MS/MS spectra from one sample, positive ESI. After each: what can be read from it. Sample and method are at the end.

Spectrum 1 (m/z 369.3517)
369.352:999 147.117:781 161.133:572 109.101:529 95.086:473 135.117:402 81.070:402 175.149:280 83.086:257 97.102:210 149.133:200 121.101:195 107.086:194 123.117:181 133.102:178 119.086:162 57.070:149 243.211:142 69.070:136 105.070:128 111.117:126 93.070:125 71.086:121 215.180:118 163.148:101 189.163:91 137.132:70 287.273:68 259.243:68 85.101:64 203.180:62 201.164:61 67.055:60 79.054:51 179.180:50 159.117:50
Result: Composition C27H45+; not identified further. Class: Steroids and steroid derivatives. (p = 1.00). Retention 3 s.
Peak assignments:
369.352 precursor
287.273 C21H35+ (C6H10 lost)
259.243 C19H31+
243.211 C18H27+
215.180 C16H23+
203.180 C15H23+
201.164 C15H21+
189.163 C14H21+
179.180 C13H23+
175.149 C13H19+
163.148 C12H19+
161.133 C12H17+
159.117 C12H15+
149.133 C11H17+
147.117 C11H15+
137.132 C10H17+
135.117 C10H15+
123.117 C9H15+
119.086 C9H11+
111.117 C8H15+
109.101 C8H13+
107.086 C8H11+
105.070 C8H9+
97.102 C7H13+
95.086 C7H11+
93.070 C7H9+
85.101 C6H13+
83.086 C6H11+
81.070 C6H9+
79.054 C6H7+
71.086 C5H11+
69.070 C5H9+
67.055 C5H7+
57.070 C4H9+

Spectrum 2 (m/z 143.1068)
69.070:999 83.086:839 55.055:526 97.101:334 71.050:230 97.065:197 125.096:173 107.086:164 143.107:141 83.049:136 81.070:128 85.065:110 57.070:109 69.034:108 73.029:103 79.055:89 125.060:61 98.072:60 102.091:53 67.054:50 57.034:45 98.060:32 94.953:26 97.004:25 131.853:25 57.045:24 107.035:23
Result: C8H15O2+; most likely C8H14O2 as [M+H]+. No structure assigned. (p = 0.81). Retention 5 s.
Chance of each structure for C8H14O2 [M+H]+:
CCCC1CCCC(=O)O1 (10%)
other (90%)
Peak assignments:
143.107 precursor
107.086 C8H11+ (2 H2O lost)
97.101 C7H13+ (CH2O2 lost)
97.065 C6H9O+ (C2H6O lost)
85.065 C5H9O+ (C3H6O lost)
83.086 C6H11+ (C2H4O2 lost)
83.049 C5H7O+ (C3H8O lost)
81.070 C6H9+ (C2H6O2 lost)
79.055 C6H7+ (C2H8O2 lost)
73.029 C3H5O2+ (C5H10 lost)
71.050 C4H7O+ (C4H8O lost)
69.070 C5H9+ (C3H6O2 lost)
69.034 C4H5O+ (C4H10O lost)
67.054 C5H7+ (C3H8O2 lost)
57.070 C4H9+ (C4H6O2 lost)
57.034 C3H5O+ (C5H10O lost)
55.055 C4H7+ (C4H8O2 lost)

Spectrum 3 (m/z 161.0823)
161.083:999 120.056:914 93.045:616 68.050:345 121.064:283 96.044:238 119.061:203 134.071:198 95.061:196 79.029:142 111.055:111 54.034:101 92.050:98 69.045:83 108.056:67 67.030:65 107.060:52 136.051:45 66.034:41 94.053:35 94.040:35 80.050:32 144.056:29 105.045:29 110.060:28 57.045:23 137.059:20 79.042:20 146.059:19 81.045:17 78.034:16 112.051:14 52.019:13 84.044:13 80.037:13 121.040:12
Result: Composition C8H9N4+; not identified further. (p = 1.00). Retention 13 s.
Peak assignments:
161.083 precursor
134.071 C7H8N3+ (HCN lost)
121.064 C6H7N3+•
120.056 C6H6N3+ (C2H3N lost)
119.061 C7H7N2+ (CH2N2 lost)
108.056 C5H6N3+ (C3H3N lost)
107.060 C6H7N2+ (C2H2N2 lost)
95.061 C5H7N2+ (C3H2N2 lost)
93.045 C5H5N2+ (C3H4N2 lost)
92.050 C6H6N+ (C2H3N3 lost)
79.029 C4H3N2+ (C4H6N2 lost)
69.045 C3H5N2+ (C5H4N2 lost)
68.050 C4H6N+ (C4H3N3 lost)
67.030 C3H3N2+ (C5H6N2 lost)
66.034 C4H4N+ (C4H5N3 lost)
54.034 C3H4N+

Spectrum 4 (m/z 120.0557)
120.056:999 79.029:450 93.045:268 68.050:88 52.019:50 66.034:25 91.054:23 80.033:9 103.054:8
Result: Composition C6H6N3+; not identified further. (p = 1.00). Retention 13 s.
Peak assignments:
120.056 precursor
93.045 C5H5N2+ (HCN lost)
79.029 C4H3N2+ (C2H3N lost)
66.034 C4H4N+ (C2H2N2 lost)
52.019 C3H2N+ (C3H4N2 lost)

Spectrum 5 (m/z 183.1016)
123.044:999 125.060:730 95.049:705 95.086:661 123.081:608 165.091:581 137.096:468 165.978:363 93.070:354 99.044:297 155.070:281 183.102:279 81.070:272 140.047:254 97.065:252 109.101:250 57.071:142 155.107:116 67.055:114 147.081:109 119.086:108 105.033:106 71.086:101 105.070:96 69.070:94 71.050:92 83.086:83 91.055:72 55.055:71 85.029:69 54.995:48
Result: Composition C10H15O3+; not identified further. (p = 1.00). Retention 15 s.
Peak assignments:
183.102 precursor
165.091 C10H13O2+ (H2O lost)
155.107 C9H15O2+ (CO lost)
155.070 C8H11O3+ (C2H4 lost)
147.081 C10H11O+ (2 H2O lost)
140.047 C7H8O3+•
137.096 C9H13O+ (CH2O2 lost)
125.060 C7H9O2+ (C3H6O lost)
123.044 C7H7O2+ (C3H8O lost)
119.086 C9H11+ (CH2O2 + H2O lost)
109.101 C8H13+ (C2H2O3 lost)
105.070 C8H9+ (C2H6O3 lost)
105.033 C7H5O+ (C3H10O2 lost)
99.044 C5H7O2+ (C5H8O lost)
97.065 C6H9O+ (C4H6O2 lost)
95.086 C7H11+ (C3H4O3 lost)
95.049 C6H7O+ (C4H8O2 lost)
93.070 C7H9+ (C3H6O3 lost)
91.055 C7H7+ (C3H8O3 lost)
85.029 C4H5O2+ (C6H10O lost)
83.086 C6H11+
81.070 C6H9+
71.086 C5H11+
71.050 C4H7O+
69.070 C5H9+
67.055 C5H7+
57.071 C4H9+
55.055 C4H7+

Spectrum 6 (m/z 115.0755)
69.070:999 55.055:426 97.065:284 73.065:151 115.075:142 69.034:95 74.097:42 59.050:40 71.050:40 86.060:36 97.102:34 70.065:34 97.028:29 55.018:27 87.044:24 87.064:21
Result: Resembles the [M+H]+ spectrum of Mevalolactone (CC1(O)CCOC(=O)C1, m/z 131.0703); the precursor differs by -O. Formula C6H10O2, [M+H]+. Likely change: one oxygen fewer (a deoxy form). Treat the relationship as a lead only. Retention 16 s.
Peak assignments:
115.075 precursor
97.065 C6H9O+ (H2O lost)
87.044 C4H7O2+ (C2H4 lost)
73.065 C4H9O+ (C2H2O lost)
71.050 C4H7O+ (C2H4O lost)
69.070 C5H9+ (CH2O2 lost)
69.034 C4H5O+ (C2H6O lost)
59.050 C3H7O+ (C3H4O lost)
55.055 C4H7+ (C2H4O2 lost)

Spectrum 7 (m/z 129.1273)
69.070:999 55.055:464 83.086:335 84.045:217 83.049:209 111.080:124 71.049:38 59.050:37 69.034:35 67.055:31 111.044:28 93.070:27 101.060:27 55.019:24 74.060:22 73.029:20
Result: C8H17O+; most likely C8H16O as [M+H]+. No structure assigned. (p = 0.94). Retention 21 s.
Chance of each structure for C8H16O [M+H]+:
1-Octen-3-ol, C=CC(O)CCCCC (10%)
3,4-dimethylhexanal, CCC(C)C(C)CC=O (3%)
other (87%)
Peak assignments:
83.086 C6H11+ (C2H6O lost)
69.070 C5H9+ (C3H8O lost)
55.055 C4H7+ (C4H10O lost)

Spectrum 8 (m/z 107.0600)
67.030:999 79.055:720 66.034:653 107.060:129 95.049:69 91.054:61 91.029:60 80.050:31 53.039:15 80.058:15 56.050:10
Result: Composition C6H7N2+; not identified further. (p = 1.00). Retention 22 s.
Peak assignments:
107.060 precursor
91.029 C5H3N2+ (CH4 lost)
67.030 C3H3N2+ (C3H4 lost)
66.034 C4H4N+ (C2H3N lost)

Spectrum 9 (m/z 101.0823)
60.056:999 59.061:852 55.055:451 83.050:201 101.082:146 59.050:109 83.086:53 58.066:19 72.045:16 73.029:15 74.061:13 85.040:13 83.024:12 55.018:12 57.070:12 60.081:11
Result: Composition C3H9N4+; not identified further. Class: Organonitrogen compounds. (p = 0.99). Retention 24 s.
Peak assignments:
101.082 precursor
59.061 C2H7N2+ (CH2N2 lost)

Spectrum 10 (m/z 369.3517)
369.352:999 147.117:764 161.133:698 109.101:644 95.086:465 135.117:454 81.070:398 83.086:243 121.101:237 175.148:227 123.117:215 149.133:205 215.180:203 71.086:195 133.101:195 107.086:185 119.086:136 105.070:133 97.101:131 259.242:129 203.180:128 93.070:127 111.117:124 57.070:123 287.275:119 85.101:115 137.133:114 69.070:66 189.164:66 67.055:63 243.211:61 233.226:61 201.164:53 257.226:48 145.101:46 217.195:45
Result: Composition C27H45+; not identified further. Class: Steroids and steroid derivatives. (p = 1.00). Retention 24 s.
Peak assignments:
369.352 precursor
287.275 C21H35+ (C6H10 lost)
259.242 C19H31+
257.226 C19H29+
243.211 C18H27+
233.226 C17H29+
217.195 C16H25+
215.180 C16H23+
203.180 C15H23+
201.164 C15H21+
189.164 C14H21+
175.148 C13H19+
161.133 C12H17+
149.133 C11H17+
147.117 C11H15+
145.101 C11H13+
137.133 C10H17+
135.117 C10H15+
123.117 C9H15+
119.086 C9H11+
111.117 C8H15+
109.101 C8H13+
107.086 C8H11+
105.070 C8H9+
97.101 C7H13+
95.086 C7H11+
93.070 C7H9+
85.101 C6H13+
83.086 C6H11+
81.070 C6H9+
71.086 C5H11+
69.070 C5H9+
67.055 C5H7+
57.070 C4H9+

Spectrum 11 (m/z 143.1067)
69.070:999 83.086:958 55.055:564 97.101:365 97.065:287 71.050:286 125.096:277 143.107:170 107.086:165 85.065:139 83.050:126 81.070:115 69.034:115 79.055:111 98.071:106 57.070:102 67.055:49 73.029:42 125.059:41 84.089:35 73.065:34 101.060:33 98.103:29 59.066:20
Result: C8H15O2+; most likely C8H14O2 as [M+H]+. No structure assigned. (p = 0.81). Retention 27 s.
Chance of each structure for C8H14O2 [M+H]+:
CCCC1CCCC(=O)O1 (10%)
other (90%)
Peak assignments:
143.107 precursor
107.086 C8H11+ (2 H2O lost)
97.101 C7H13+ (CH2O2 lost)
97.065 C6H9O+ (C2H6O lost)
85.065 C5H9O+ (C3H6O lost)
83.086 C6H11+ (C2H4O2 lost)
83.050 C5H7O+ (C3H8O lost)
81.070 C6H9+ (C2H6O2 lost)
79.055 C6H7+ (C2H8O2 lost)
73.029 C3H5O2+ (C5H10 lost)
71.050 C4H7O+ (C4H8O lost)
69.070 C5H9+ (C3H6O2 lost)
69.034 C4H5O+ (C4H10O lost)
67.055 C5H7+ (C3H8O2 lost)
57.070 C4H9+ (C4H6O2 lost)
55.055 C4H7+ (C4H8O2 lost)

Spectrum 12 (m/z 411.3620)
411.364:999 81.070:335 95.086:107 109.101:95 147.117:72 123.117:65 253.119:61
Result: Best ion formula, uncertain: C29H47O+. (p = 0.89). Retention 29 s.
Peak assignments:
411.364 precursor
147.117 C11H15+
123.117 C9H15+
109.101 C8H13+
95.086 C7H11+
81.070 C6H9+

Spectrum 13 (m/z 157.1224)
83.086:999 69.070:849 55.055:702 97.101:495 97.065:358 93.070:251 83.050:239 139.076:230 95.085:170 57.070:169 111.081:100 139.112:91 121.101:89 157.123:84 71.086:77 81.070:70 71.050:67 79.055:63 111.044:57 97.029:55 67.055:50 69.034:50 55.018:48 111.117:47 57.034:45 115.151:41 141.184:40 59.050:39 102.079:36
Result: C9H17O2+; most likely C9H16O2 as [M+H]+. No structure assigned. Class: Lactones. (p = 0.97). Retention 30 s.
Chance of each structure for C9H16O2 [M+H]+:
Hept-trans-2-en-1-yl acetate, CCCCC=CCOC(C)=O (7%)
hex-2-en-1-yl propanoate, CCCC=CCOC(=O)CC (6%)
Delta-nonalactone, CCCCC1CCCC(=O)O1 (4%)
Allyl hexanoate, C=CCOC(=O)CCCCC (3%)
other (80%)
Peak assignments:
157.123 precursor
139.112 C9H15O+ (H2O lost)
111.117 C8H15+ (CH2O2 lost)
111.081 C7H11O+ (C2H6O lost)
97.101 C7H13+ (C2H4O2 lost)
97.065 C6H9O+ (C3H8O lost)
95.085 C7H11+ (C2H6O2 lost)
93.070 C7H9+ (C2H8O2 lost)
83.086 C6H11+ (C3H6O2 lost)
83.050 C5H7O+ (C4H10O lost)
81.070 C6H9+ (C3H8O2 lost)
79.055 C6H7+ (C3H10O2 lost)
71.086 C5H11+ (C4H6O2 lost)
71.050 C4H7O+ (C5H10O lost)
69.070 C5H9+ (C4H8O2 lost)
69.034 C4H5O+ (C5H12O lost)
67.055 C5H7+ (C4H10O2 lost)
57.070 C4H9+
57.034 C3H5O+
55.055 C4H7+
55.018 C3H3O+

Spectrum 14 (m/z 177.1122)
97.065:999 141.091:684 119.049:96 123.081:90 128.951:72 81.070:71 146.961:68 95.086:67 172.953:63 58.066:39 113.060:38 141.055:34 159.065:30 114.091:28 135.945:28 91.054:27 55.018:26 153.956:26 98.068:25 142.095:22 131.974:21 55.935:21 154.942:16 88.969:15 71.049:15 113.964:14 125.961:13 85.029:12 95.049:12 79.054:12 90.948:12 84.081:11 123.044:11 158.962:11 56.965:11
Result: C8H17O4+; most likely C8H16O4 as [M+H]+. No structure assigned. (p = 0.96). Retention 34 s.
Chance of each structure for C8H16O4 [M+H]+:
CC(O)C1(O)CCC(O)OC1C (in silico) (18%)
2,3-Dihydropyrenophorolic acid, CC(O)CCC(O)CCC(=O)O (4%)
other (78%)
Peak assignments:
141.091 C8H13O2+ (2 H2O lost)
97.065 C6H9O+ (C2H8O3 lost)
95.086 C7H11+ (CH6O4 lost)
81.070 C6H9+ (C2H8O4 lost)

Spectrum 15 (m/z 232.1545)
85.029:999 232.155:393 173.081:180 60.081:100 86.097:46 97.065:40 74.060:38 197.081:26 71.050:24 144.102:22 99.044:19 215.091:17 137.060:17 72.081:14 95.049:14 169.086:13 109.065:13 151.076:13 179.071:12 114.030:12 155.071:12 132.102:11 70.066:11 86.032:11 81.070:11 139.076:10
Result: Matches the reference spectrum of CAR 4:0: C11H22NO4, ion [M]+. Belongs to acylcarnitine. Retention 35 s.
Peak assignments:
232.155 precursor
173.081 C8H13O4+ (C3H9N lost)
144.102 C7H14NO2+ (C4H8O2 lost)
85.029 C4H5O2+
71.050 C4H7O+
60.081 C3H10N+

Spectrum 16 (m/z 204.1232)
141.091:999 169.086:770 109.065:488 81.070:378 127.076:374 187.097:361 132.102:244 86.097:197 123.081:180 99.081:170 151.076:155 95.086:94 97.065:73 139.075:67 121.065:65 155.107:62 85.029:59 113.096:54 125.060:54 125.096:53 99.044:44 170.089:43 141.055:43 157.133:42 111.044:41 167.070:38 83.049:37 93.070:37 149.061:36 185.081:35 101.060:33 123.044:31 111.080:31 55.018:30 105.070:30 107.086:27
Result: Composition C9H18NO4+; not identified further. (p = 1.00). Retention 37 s.
Peak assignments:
187.097 C9H15O4+ (NH3 lost)
169.086 C9H13O3+ (H2O + NH3 lost)
151.076 C9H11O2+ (2 H2O + NH3 lost)
141.091 C8H13O2+ (CH5NO2 lost)
141.055 C7H9O3+ (C2H9NO lost)
139.075 C8H11O2+ (CH7NO2 lost)
127.076 C7H11O2+ (C2H7NO2 lost)
125.060 C7H9O2+ (C2H9NO2 lost)
121.065 C8H9O+ (CH9NO3 lost)
113.096 C7H13O+ (C2H5NO3 lost)
111.044 C6H7O2+ (C3H11NO2 lost)
109.065 C7H9O+ (C2H9NO3 lost)
99.081 C6H11O+
99.044 C5H7O2+
97.065 C6H9O+
95.086 C7H11+
85.029 C4H5O2+
81.070 C6H9+

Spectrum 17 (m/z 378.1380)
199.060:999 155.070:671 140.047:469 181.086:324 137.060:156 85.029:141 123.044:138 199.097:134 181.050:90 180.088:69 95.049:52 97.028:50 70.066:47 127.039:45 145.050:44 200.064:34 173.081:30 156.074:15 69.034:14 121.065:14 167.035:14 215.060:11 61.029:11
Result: Glucosyringic acid, COc1cc(C(=O)O)cc(OC)c1OC1OC(CO)C(O)C(O)C1O or a close isomer (C15H20O10, [M+NH4]+). Class: Tannins. (p = 0.94). Retention 40 s.
Chance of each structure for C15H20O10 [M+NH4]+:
Glucosyringic acid, COc1cc(C(=O)O)cc(OC)c1OC1OC(CO)C(O)C(O)C1O (35%)
Benzoic acid + 1O, 2MeO, O-Hex, COc1cc(C(=O)OC2OC(CO)C(O)C(O)C2O)cc(OC)c1O (18%)
other (47%)
Peak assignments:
199.097 C10H15O4+
199.060 C9H11O5+
181.086 C10H13O3+
181.050 C9H9O4+
180.088 C6H14NO5+
155.070 C8H11O3+
145.050 C6H9O4+
140.047 C7H8O3+•
137.060 C8H9O2+
127.039 C6H7O3+
123.044 C7H7O2+
97.028 C5H5O2+
95.049 C6H7O+
85.029 C4H5O2+

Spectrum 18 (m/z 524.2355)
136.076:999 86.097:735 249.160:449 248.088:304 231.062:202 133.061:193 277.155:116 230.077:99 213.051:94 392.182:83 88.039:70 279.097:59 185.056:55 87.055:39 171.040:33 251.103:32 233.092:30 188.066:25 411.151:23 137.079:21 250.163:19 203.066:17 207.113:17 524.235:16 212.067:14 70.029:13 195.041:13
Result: C23H34N5O9+; most likely C23H33N5O9 as [M+H]+. No structure assigned. Class: Polypeptides. (p = 0.99). Retention 47 s.
Peak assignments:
524.235 precursor
392.182 C19H26N3O6+
277.155 C15H21N2O3+
249.160 C14H21N2O2+
248.088 C8H14N3O6+
231.062 C8H11N2O6+
230.077 C8H12N3O5+
213.051 C8H9N2O5+
185.056 C7H9N2O4+
136.076 C8H10NO+
133.061 C4H9N2O3+
88.039 C3H6NO2+
86.097 C5H12N+

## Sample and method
Source: Homo sapiens
Instrument: Q Exactive
Sample: method: C18 positive ESI, Q Exactive; material: oral cavity; extract: ethanol-water (9:1); clinical group: healthy
Study: Amerindians UrbanizationGradient
Repository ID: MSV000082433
